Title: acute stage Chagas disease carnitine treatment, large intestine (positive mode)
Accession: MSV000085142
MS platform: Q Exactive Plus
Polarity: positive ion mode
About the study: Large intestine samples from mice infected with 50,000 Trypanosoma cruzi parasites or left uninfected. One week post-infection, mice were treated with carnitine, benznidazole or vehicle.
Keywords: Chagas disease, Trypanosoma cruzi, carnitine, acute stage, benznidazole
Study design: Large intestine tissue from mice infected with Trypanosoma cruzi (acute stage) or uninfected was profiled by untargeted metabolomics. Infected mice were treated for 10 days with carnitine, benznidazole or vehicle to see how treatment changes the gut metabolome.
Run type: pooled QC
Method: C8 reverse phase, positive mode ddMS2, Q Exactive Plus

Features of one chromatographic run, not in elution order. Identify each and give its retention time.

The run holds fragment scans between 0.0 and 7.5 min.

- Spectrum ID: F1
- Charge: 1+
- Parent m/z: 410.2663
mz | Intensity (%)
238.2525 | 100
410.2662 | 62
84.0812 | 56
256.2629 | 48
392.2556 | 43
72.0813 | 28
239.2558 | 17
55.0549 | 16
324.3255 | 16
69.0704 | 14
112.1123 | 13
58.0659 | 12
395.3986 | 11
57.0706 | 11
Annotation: Main product ions: 256.2629 C16H34NO+, 238.2525 C16H32N+, 84.0812 C5H10N+. Lipid LPE O-14:1 (C19H40NO6P, [M+H]+); chains and positions are not fixed. It comes off at 171 s.

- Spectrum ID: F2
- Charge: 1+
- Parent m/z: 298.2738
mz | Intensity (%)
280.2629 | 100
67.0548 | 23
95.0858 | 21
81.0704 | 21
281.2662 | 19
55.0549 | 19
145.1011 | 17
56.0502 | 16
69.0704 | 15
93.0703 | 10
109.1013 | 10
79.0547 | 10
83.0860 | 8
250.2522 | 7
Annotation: Peaks explained: 280.2629 C18H34NO+, 95.0858 C7H11+, 81.0704 C6H9+, 67.0548 C5H7+. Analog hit: SPB 17:1;O2 | [M+H]+ | delta +12.0000 | +C. Likely C18H35NO2, observed as [M+H]+. The formula is firmer than the structure. It comes off at 167 s.

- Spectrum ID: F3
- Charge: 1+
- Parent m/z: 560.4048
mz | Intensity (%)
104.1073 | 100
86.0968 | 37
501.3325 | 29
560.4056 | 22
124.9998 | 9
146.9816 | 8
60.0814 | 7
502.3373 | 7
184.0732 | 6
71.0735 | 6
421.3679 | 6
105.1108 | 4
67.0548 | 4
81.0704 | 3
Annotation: Assigned ions: 501.3325 C25H51NaO6P+, 146.9816 C2H5NaO4P+, 104.1073 C5H14NO+, 86.0968 C5H12N+. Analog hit: LPC O-18:0 | [M+Na]+ | delta +28.0313 | +C2H4. Ion C28H60NNaO6P+, neutral C28H60NO6P. Suggests C2H4 more (chain two carbons longer, or two methyls). The link is tentative. It comes off at 195 s.

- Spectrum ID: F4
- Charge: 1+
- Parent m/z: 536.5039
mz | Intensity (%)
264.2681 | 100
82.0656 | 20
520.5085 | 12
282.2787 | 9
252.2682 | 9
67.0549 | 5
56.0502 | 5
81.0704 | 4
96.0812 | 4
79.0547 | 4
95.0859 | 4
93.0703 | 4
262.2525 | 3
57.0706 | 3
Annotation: Fragment formulas: 264.2681 C18H34N+, 82.0656 C5H8N+. Cer 18:1;O2/16:1, C34H65NO3, [M+H]+; ceramide by its class-specific fragments. Double-bond positions are not determined. It comes off at 249 s.

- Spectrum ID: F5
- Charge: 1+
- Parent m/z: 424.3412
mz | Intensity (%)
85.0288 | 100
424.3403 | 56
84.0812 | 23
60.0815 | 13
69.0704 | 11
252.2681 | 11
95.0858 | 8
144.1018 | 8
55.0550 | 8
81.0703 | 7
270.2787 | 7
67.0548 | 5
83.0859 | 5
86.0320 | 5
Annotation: Diagnostic: 85.0288 acylcarnitine marker, 60.0815 protonated trimethylamine. Level 3: C25H45NO4 | [M+H]+ | CAR 18:2 or isomer. The chain is known only by its carbons and double bonds. (acylcarnitine). It comes off at 178 s.

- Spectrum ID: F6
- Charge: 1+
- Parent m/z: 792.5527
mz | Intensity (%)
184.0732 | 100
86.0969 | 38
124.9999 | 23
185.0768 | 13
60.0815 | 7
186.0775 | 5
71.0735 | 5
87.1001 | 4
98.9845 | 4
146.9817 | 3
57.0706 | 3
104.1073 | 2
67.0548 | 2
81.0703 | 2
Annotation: Fragments: 184.0732 C5H15NO4P+, 86.0969 C5H12N+. Ion formula probably C45H79NO8P+. It comes off at 229 s.

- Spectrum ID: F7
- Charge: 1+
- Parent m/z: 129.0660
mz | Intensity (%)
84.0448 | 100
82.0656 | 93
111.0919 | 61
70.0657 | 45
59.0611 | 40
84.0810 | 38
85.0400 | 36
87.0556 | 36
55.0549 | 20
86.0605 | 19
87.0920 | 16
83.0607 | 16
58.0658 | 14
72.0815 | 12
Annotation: Assigned ions: 84.0448 C4H6NO+, 70.0657 C4H8N+. Ion formula C5H9N2O2+; adduct and structure open. It comes off at 247 s.
Chance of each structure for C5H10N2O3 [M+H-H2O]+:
  Glutamine, NC(=O)CCC(N)C(=O)O (0.18)
  CC(=O)NCC(N)C(=O)O (0.03)
  other (0.79)

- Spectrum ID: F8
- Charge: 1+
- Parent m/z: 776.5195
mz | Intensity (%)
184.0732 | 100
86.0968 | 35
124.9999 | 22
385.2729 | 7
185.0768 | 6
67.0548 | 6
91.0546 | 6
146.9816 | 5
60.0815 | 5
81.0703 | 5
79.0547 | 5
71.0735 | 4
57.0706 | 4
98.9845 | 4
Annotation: Peaks explained: 146.9816 C2H5NaO4P+, 91.0546 C7H7+, 86.0968 C5H12N+, 67.0548 C5H7+. Ion formula C42H76NNaO8P+; adduct and structure open. Likely class: Glycerophospholipids. It comes off at 225 s.
